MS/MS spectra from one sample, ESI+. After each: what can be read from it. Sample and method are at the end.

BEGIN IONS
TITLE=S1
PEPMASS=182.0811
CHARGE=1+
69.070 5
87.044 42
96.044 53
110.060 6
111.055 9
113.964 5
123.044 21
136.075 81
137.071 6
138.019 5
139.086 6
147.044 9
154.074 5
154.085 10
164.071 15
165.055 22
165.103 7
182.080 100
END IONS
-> Ion formula C9H12NO3+; adduct and structure open. (p = 1.00). It comes off at 31 s.
Peak formulas, by exact mass: 182.080 = precursor | 165.055 = C9H9O3+ | 164.071 = C9H10NO2+ | 154.085 = C8H12NO2+ | 147.044 = C9H7O2+ | 138.019 = C6H4NO3+ | 136.075 = C8H10NO+ | 123.044 = C7H7O2+ | 110.060 = C6H8NO+ | 96.044 = C5H6NO+ | 87.044 = C4H7O2+ | 69.070 = C5H9+

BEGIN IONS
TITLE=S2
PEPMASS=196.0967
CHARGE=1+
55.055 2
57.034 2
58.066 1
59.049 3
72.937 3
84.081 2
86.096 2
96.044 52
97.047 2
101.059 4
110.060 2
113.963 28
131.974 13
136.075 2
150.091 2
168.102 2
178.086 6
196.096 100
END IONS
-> Ion formula C10H14NO3+; adduct and structure open. (p = 0.97). It comes off at 33 s.
Peak formulas, by exact mass: 196.096 = precursor | 178.086 = C10H12NO2+ | 168.102 = C9H14NO2+ | 136.075 = C8H10NO+ | 101.059 = C5H9O2+ | 96.044 = C5H6NO+ | 59.049 = C3H7O+
Ranked candidates for C10H13NO3 [M+H]+: 5-(4-oxo-1-pyridinyl)pentanoic acid, O=C(O)CCCCn1ccc(=O)cc1: 0.15 | O=C([O-])CCCC[n+]1cccc(O)c1 (in silico): 0.04 | something else: 0.81

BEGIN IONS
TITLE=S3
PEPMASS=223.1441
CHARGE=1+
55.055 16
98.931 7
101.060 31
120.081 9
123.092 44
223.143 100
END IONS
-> Ion formula C12H19N2O2+; adduct and structure open. (p = 0.98). It comes off at 39 s.
Peak formulas, by exact mass: 223.143 = precursor | 123.092 = C7H11N2+ | 120.081 = C8H10N+ | 101.060 = C5H9O2+ | 55.055 = C4H7+
Ranked candidates for C12H19N2O2 [M]+: CN(C)c1cc[n+](CCCCC(=O)O)cc1 (in silico): 0.14 | something else: 0.86

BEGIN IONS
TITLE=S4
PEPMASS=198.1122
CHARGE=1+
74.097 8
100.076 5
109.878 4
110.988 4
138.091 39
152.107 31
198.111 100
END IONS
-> Ion formula C10H16NO3+; adduct and structure open. (p = 1.00). It comes off at 48 s.
Peak formulas, by exact mass: 198.111 = precursor | 152.107 = C9H14NO+ | 138.091 = C8H12NO+ | 100.076 = C5H10NO+ | 74.097 = C4H12N+

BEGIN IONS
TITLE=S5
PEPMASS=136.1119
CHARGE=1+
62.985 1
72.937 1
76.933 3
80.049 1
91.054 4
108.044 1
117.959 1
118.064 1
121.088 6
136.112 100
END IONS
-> Ion formula C9H14N+; adduct and structure open. (p = 1.00). It comes off at 49 s.
Peak formulas, by exact mass: 136.112 = precursor | 121.088 = C8H11N+• | 91.054 = C7H7+ | 80.049 = C5H6N+

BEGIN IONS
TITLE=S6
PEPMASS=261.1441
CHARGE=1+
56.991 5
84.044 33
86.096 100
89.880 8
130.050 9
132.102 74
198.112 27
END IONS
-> C11H20N2O5, seen as [M+H]+. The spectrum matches gamma-Glutamylleucine, OC(=O)C(N)CCC(O)=NC(CC(C)C)C(=O)O (MSI level 2). Regioisomers cannot be ruled out by MS2. Compound class: Organic acids and derivatives / Carboxylic acids and derivatives. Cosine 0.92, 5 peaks. It comes off at 54 s.
Peak formulas, by exact mass: 198.112 = C10H16NO3+ | 132.102 = C6H14NO2+ | 130.050 = C5H8NO3+ | 86.096 = C5H12N+ | 84.044 = C4H6NO+

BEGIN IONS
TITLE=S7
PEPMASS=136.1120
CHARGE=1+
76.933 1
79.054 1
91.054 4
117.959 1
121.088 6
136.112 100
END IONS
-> Ion formula C9H14N+; adduct and structure open. (p = 1.00). It comes off at 59 s.
Peak formulas, by exact mass: 136.112 = precursor | 121.088 = C8H11N+• | 91.054 = C7H7+ | 79.054 = C6H7+

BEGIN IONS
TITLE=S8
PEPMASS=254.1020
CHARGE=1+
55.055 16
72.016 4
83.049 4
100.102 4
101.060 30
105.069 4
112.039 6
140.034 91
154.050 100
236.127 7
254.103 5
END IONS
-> C12H16NO5+; most likely C12H15NO5 as [M+H]+. No structure assigned. (p = 0.81). It comes off at 59 s.
Peak formulas, by exact mass: 254.103 = precursor | 154.050 = C7H8NO3+ | 140.034 = C6H6NO3+ | 112.039 = C5H6NO2+ | 105.069 = C8H9+ | 101.060 = C5H9O2+ | 55.055 = C4H7+

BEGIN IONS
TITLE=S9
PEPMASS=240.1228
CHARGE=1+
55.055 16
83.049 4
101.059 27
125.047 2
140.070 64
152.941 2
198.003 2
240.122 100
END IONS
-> Ion formula C12H18NO4+; adduct and structure open. (p = 0.99). It comes off at 75 s.
Peak formulas, by exact mass: 240.122 = precursor | 140.070 = C7H10NO2+ | 101.059 = C5H9O2+ | 83.049 = C5H7O+ | 55.055 = C4H7+

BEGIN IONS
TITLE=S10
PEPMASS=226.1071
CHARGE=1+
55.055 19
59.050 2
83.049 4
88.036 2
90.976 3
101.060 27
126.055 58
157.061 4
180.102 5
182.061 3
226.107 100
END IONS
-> Tentative composition C11H16NO4+. (p = 0.63). It comes off at 81 s.
Peak formulas, by exact mass: 226.107 = precursor | 180.102 = C10H14NO2+ | 126.055 = C6H8NO2+ | 101.060 = C5H9O2+ | 83.049 = C5H7O+ | 59.050 = C3H7O+ | 55.055 = C4H7+
Ranked candidates for C11H15NO4 [M+H]+: 5-(3-hydroxy-2-methyl-4-oxo-1-pyridinyl)pentanoic acid, Cc1c(O)c(=O)ccn1CCCCC(=O)O: 0.35 | something else: 0.65

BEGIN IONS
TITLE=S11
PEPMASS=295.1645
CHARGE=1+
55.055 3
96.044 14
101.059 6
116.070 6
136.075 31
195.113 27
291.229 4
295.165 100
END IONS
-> Ion formula C15H23N2O4+; adduct and structure open. (p = 0.99). It comes off at 121 s.
Peak formulas, by exact mass: 295.165 = precursor | 195.113 = C10H15N2O2+ | 136.075 = C8H10NO+ | 116.070 = C5H10NO2+ | 101.059 = C5H9O2+ | 96.044 = C5H6NO+ | 55.055 = C4H7+

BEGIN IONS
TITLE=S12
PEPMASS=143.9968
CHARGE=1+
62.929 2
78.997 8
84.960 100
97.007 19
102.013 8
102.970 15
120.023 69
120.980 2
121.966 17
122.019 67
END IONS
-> Unknown. It comes off at 140 s.

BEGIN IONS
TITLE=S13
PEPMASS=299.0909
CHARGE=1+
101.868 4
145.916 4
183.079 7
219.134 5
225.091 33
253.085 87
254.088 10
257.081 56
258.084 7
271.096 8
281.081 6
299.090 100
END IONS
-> Ion formula C17H15O5+; adduct and structure open. (p = 1.00). It comes off at 194 s.
Peak formulas, by exact mass: 299.090 = precursor | 281.081 = C17H13O4+ | 271.096 = C16H15O4+ | 257.081 = C15H13O4+ | 253.085 = C16H13O3+ | 225.091 = C15H13O2+ | 183.079 = C13H11O+

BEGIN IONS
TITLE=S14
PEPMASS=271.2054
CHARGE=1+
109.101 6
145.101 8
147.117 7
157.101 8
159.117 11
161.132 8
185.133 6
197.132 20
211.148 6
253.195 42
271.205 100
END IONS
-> Ion formula C19H27O+; adduct and structure open. Likely class: Steroids and steroid derivatives. (p = 1.00). It comes off at 209 s.
Peak formulas, by exact mass: 271.205 = precursor | 253.195 = C19H25+ | 211.148 = C16H19+ | 197.132 = C15H17+ | 185.133 = C14H17+ | 161.132 = C12H17+ | 159.117 = C12H15+ | 157.101 = C12H13+ | 147.117 = C11H15+ | 145.101 = C11H13+ | 109.101 = C8H13+
Ranked candidates for C19H26O [M+H]+: CC12CCC3C(C=CC4=CCCCC43C)C1CCC2=O: 0.26 | CC12CCC=C1C1=C(CC2)C2(C)CCC(=O)CC2CC1 (in silico): 0.03 | something else: 0.71

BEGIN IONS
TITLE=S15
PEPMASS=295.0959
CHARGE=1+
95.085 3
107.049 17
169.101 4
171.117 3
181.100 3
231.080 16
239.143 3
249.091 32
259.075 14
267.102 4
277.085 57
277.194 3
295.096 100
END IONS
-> Ion formula C18H15O4+; adduct and structure open. (p = 0.99). It comes off at 217 s.
Peak formulas, by exact mass: 295.096 = precursor | 277.085 = C18H13O3+ | 267.102 = C17H15O3+ | 259.075 = C18H11O2+ | 249.091 = C17H13O2+ | 231.080 = C17H11O+ | 181.100 = C14H13+ | 107.049 = C7H7O+

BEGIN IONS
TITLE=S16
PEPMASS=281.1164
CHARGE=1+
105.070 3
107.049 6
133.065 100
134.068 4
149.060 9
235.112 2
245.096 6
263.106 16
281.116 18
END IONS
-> Ion formula C18H17O3+; adduct and structure open. Likely class: Furanoid lignans. (p = 0.98). It comes off at 256 s.
Peak formulas, by exact mass: 281.116 = precursor | 263.106 = C18H15O2+ | 245.096 = C18H13O+ | 149.060 = C9H9O2+ | 133.065 = C9H9O+ | 107.049 = C7H7O+
Ranked candidates for C18H18O4 [M+H-H2O]+: Enterolactone, O=C1OCC(Cc2cccc(O)c2)C1Cc1cccc(O)c1: 0.30 | something else: 0.70

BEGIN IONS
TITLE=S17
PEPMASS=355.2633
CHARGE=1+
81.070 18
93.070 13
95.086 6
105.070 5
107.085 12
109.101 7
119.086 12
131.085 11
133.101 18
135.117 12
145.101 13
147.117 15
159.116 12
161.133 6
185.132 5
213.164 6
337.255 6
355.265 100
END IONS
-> C24H35O2+; most likely C24H38O4 as [M+H-2H2O]+. No structure assigned. Likely class: Steroids and steroid derivatives. (p = 0.76). It comes off at 262 s.
Peak formulas, by exact mass: 355.265 = precursor | 213.164 = C16H21+ | 185.132 = C14H17+ | 161.133 = C12H17+ | 159.116 = C12H15+ | 147.117 = C11H15+ | 145.101 = C11H13+ | 135.117 = C10H15+ | 133.101 = C10H13+ | 131.085 = C10H11+ | 119.086 = C9H11+ | 109.101 = C8H13+ | 107.085 = C8H11+ | 105.070 = C8H9+ | 95.086 = C7H11+ | 93.070 = C7H9+ | 81.070 = C6H9+
Ranked candidates for C24H38O4 [M+H-2H2O]+: CC(CCC(=O)O)C1CCC2C3C(O)CC4CCC=CC4(C)C3CC(O)C12C: 0.05 | Apocholic acid, CC(CCC(=O)O)C1CCC2=C3CCC4CC(O)CCC4(C)C3CC(O)C21C: 0.05 | something else: 0.90

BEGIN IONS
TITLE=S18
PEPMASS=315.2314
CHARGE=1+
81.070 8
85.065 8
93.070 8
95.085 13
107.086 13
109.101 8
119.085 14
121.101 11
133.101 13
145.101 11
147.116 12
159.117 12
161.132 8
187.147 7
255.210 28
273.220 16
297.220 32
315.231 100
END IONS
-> Ion formula C21H31O2+; adduct and structure open. Likely class: Steroids and steroid derivatives. (p = 1.00). It comes off at 286 s.
Peak formulas, by exact mass: 315.231 = precursor | 297.220 = C21H29O+ | 273.220 = C19H29O+ | 255.210 = C19H27+ | 187.147 = C14H19+ | 161.132 = C12H17+ | 159.117 = C12H15+ | 147.116 = C11H15+ | 145.101 = C11H13+ | 133.101 = C10H13+ | 121.101 = C9H13+ | 119.085 = C9H11+ | 109.101 = C8H13+ | 107.086 = C8H11+ | 95.085 = C7H11+ | 93.070 = C7H9+ | 85.065 = C5H9O+ | 81.070 = C6H9+

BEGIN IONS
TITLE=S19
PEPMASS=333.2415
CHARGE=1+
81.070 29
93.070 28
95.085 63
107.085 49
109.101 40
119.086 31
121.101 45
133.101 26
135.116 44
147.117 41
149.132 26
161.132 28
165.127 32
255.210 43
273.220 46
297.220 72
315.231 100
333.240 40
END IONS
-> C21H33O3+; most likely C21H32O3 as [M+H]+. No structure assigned. (p = 0.87). It comes off at 286 s.
Peak formulas, by exact mass: 333.240 = precursor | 315.231 = C21H31O2+ | 297.220 = C21H29O+ | 273.220 = C19H29O+ | 255.210 = C19H27+ | 165.127 = C11H17O+ | 161.132 = C12H17+ | 149.132 = C11H17+ | 147.117 = C11H15+ | 135.116 = C10H15+ | 133.101 = C10H13+ | 121.101 = C9H13+ | 119.086 = C9H11+ | 109.101 = C8H13+ | 107.085 = C8H11+ | 95.085 = C7H11+ | 93.070 = C7H9+ | 81.070 = C6H9+
Ranked candidates for C21H32O3 [M+H]+: Alfaxalone, CC(=O)C1CCC2C3CCC4CC(O)CCC4(C)C3C(=O)CC12C: 0.24 | CC(=O)C1CCC2C3CCC4CCC(O)CC4(C)C3C(=O)CC12C: 0.06 | CC(=O)C1CCC2C3CCC4CCCC(O)C4(C)C3C(=O)CC12C: 0.05 | CC(=O)C1CCC2C3CCC4CC(O)C(=O)CC4(C)C3CCC12C: 0.05 | CC(=O)C1CCC2(C)C(CCC3C4CCC(=O)OC4(C)CCC32)C1 (in silico): 0.03 | something else: 0.57

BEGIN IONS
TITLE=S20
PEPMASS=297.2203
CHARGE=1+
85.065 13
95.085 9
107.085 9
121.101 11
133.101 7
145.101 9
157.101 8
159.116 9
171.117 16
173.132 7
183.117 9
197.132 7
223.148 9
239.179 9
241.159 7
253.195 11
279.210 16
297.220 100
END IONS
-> Ion formula C21H29O+; adduct and structure open. Likely class: Steroids and steroid derivatives. (p = 0.96). It comes off at 287 s.
Peak formulas, by exact mass: 297.220 = precursor | 279.210 = C21H27+ | 253.195 = C19H25+ | 241.159 = C17H21O+ | 239.179 = C18H23+ | 223.148 = C17H19+ | 197.132 = C15H17+ | 183.117 = C14H15+ | 173.132 = C13H17+ | 171.117 = C13H15+ | 159.116 = C12H15+ | 157.101 = C12H13+ | 145.101 = C11H13+ | 133.101 = C10H13+ | 121.101 = C9H13+ | 107.085 = C8H11+ | 95.085 = C7H11+ | 85.065 = C5H9O+

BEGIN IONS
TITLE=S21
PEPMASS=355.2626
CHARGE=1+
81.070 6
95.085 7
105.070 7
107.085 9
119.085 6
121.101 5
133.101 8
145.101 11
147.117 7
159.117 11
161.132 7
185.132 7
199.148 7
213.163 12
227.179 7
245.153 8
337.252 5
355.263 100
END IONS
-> Ion formula C24H35O2+; adduct and structure open. Likely class: Steroids and steroid derivatives. (p = 1.00). It comes off at 296 s.
Peak formulas, by exact mass: 355.263 = precursor | 337.252 = C24H33O+ | 245.153 = C16H21O2+ | 227.179 = C17H23+ | 213.163 = C16H21+ | 199.148 = C15H19+ | 185.132 = C14H17+ | 161.132 = C12H17+ | 159.117 = C12H15+ | 147.117 = C11H15+ | 145.101 = C11H13+ | 133.101 = C10H13+ | 121.101 = C9H13+ | 119.085 = C9H11+ | 107.085 = C8H11+ | 105.070 = C8H9+ | 95.085 = C7H11+ | 81.070 = C6H9+

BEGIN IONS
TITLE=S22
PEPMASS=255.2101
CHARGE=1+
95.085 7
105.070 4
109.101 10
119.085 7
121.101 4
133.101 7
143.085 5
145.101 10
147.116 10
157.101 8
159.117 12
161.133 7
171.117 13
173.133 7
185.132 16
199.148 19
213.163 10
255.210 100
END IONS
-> Ion formula C19H27+; adduct and structure open. (p = 1.00). It comes off at 303 s.
Peak formulas, by exact mass: 255.210 = precursor | 213.163 = C16H21+ | 199.148 = C15H19+ | 185.132 = C14H17+ | 173.133 = C13H17+ | 171.117 = C13H15+ | 161.133 = C12H17+ | 159.117 = C12H15+ | 157.101 = C12H13+ | 147.116 = C11H15+ | 145.101 = C11H13+ | 143.085 = C11H11+ | 133.101 = C10H13+ | 121.101 = C9H13+ | 119.085 = C9H11+ | 109.101 = C8H13+ | 105.070 = C8H9+ | 95.085 = C7H11+

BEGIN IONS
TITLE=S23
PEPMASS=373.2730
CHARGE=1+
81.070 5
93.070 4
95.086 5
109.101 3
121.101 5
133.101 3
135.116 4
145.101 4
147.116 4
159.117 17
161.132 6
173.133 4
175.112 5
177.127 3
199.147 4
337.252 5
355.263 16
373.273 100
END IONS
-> Ion formula C24H37O3+; adduct and structure open. Likely class: Steroids and steroid derivatives. (p = 1.00). It comes off at 323 s.
Peak formulas, by exact mass: 373.273 = precursor | 355.263 = C24H35O2+ | 337.252 = C24H33O+ | 199.147 = C15H19+ | 177.127 = C12H17O+ | 175.112 = C12H15O+ | 173.133 = C13H17+ | 161.132 = C12H17+ | 159.117 = C12H15+ | 147.116 = C11H15+ | 145.101 = C11H13+ | 135.116 = C10H15+ | 133.101 = C10H13+ | 121.101 = C9H13+ | 109.101 = C8H13+ | 95.086 = C7H11+ | 93.070 = C7H9+ | 81.070 = C6H9+

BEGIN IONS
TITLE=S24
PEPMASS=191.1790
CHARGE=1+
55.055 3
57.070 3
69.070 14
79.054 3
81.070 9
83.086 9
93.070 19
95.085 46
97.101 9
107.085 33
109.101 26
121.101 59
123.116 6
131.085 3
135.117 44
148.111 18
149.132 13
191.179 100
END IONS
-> Ion formula C14H23+; adduct and structure open. (p = 1.00). It comes off at 325 s.
Peak formulas, by exact mass: 191.179 = precursor | 149.132 = C11H17+ | 135.117 = C10H15+ | 123.116 = C9H15+ | 121.101 = C9H13+ | 109.101 = C8H13+ | 107.085 = C8H11+ | 97.101 = C7H13+ | 95.085 = C7H11+ | 93.070 = C7H9+ | 83.086 = C6H11+ | 81.070 = C6H9+ | 79.054 = C6H7+ | 69.070 = C5H9+ | 57.070 = C4H9+ | 55.055 = C4H7+

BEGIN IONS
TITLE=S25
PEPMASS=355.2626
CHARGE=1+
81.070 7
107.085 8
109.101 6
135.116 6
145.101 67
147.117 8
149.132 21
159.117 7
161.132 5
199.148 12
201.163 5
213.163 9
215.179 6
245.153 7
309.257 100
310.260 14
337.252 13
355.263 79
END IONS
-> Ion formula C24H35O2+; adduct and structure open. Likely class: Steroids and steroid derivatives. (p = 1.00). It comes off at 326 s.
Peak formulas, by exact mass: 355.263 = precursor | 337.252 = C24H33O+ | 309.257 = C23H33+ | 245.153 = C16H21O2+ | 215.179 = C16H23+ | 213.163 = C16H21+ | 201.163 = C15H21+ | 199.148 = C15H19+ | 161.132 = C12H17+ | 159.117 = C12H15+ | 149.132 = C11H17+ | 147.117 = C11H15+ | 145.101 = C11H13+ | 135.116 = C10H15+ | 109.101 = C8H13+ | 107.085 = C8H11+ | 81.070 = C6H9+

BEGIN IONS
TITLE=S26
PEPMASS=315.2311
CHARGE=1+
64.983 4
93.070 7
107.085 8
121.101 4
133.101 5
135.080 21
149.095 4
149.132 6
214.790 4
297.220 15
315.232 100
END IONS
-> C21H31O2+; most likely C21H30O2 as [M+H]+. No structure assigned. Likely class: Steroids and steroid derivatives. (p = 0.71). It comes off at 341 s.
Peak formulas, by exact mass: 315.232 = precursor | 297.220 = C21H29O+ | 149.132 = C11H17+ | 149.095 = C10H13O+ | 135.080 = C9H11O+ | 133.101 = C10H13+ | 121.101 = C9H13+ | 107.085 = C8H11+ | 93.070 = C7H9+
Ranked candidates for C21H30O2 [M+H]+: CC1=CC2(C)C(=CC1=O)CCC1C2CCC2(C)C1CCC2(C)O (in silico): 0.13 | 17beta-Hydroxy-7alpha,17-dimethylandrosta-1,4-dien-3-one, CC1CC2=CC(=O)C=CC2(C)C2CCC3(C)C(CCC3(C)O)C12: 0.12 | C=CC1CC2(C)C(=CC1=O)CCC1C2CCC2(C)C(O)CCC12: 0.06 | CC12CCC3C(CCC4=CC(=O)C5CCCC43C5)C1CCC2O: 0.04 | CC1=C2CCC3C(CCC4(C)C3CCC4(C)O)C2(C)C=CC1=O (in silico): 0.03 | something else: 0.62

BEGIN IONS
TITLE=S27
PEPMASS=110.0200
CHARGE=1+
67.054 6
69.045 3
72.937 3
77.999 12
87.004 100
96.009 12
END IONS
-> Unknown. It comes off at 360 s.

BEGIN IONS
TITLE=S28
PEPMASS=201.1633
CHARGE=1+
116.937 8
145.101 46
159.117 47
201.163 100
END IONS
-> Ion formula C15H21+; adduct and structure open. (p = 0.98). It comes off at 384 s.
Peak formulas, by exact mass: 201.163 = precursor | 159.117 = C12H15+ | 145.101 = C11H13+

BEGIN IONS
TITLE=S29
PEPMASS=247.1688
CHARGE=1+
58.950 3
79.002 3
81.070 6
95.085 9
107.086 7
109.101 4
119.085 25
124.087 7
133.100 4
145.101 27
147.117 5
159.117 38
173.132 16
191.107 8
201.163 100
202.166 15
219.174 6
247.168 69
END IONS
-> Ion formula C16H23O2+; adduct and structure open. (p = 1.00). It comes off at 387 s.
Peak formulas, by exact mass: 247.168 = precursor | 219.174 = C15H23O+ | 201.163 = C15H21+ | 191.107 = C12H15O2+ | 173.132 = C13H17+ | 159.117 = C12H15+ | 147.117 = C11H15+ | 145.101 = C11H13+ | 133.100 = C10H13+ | 119.085 = C9H11+ | 109.101 = C8H13+ | 107.086 = C8H11+ | 95.085 = C7H11+ | 81.070 = C6H9+
Ranked candidates for C16H22O2 [M+H]+: C=C1CCCC2(C)CC3OC(=O)C4(CC4)C3CC12: 0.19 | CC1=C2C3OC(=O)C(C)(C)C3CCC2(C)C=CC1: 0.03 | something else: 0.78

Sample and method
Organism: Rattus
Instrument: Q Exactive
Preparation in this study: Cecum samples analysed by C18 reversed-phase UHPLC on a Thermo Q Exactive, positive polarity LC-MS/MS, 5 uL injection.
Material: cecum
Method: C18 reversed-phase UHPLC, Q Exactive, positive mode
Data set: SEED - Rat Cecum
Keywords: SEED, CMI, rat, cecum
